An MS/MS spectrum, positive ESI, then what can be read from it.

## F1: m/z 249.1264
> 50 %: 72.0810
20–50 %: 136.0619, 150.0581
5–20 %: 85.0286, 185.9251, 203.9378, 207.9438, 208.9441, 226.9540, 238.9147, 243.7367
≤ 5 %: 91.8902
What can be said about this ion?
Peaks explained: 150.0581 C5H12NO2S+, 85.0286 C4H5O2+, 72.0810 C4H10N+. Likely formula C10H20N2O3S ([M+H]+, ion C10H21N2O3S+). (p = 0.97). Elutes at 31 s.
Structure candidates for C10H20N2O3S [M+H]+, most likely first: CSCCC(NC(=O)C(N)C(C)C)C(=O)O, p=17%; something else, p=83%

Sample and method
Species: Mus musculus
Mass spectrometer: Q Exactive
Material: bladder
Sex: female
Method: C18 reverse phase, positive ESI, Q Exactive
Extract: methanol-water (1:1)
Study: ABX 3D Mouse Plates 17-21
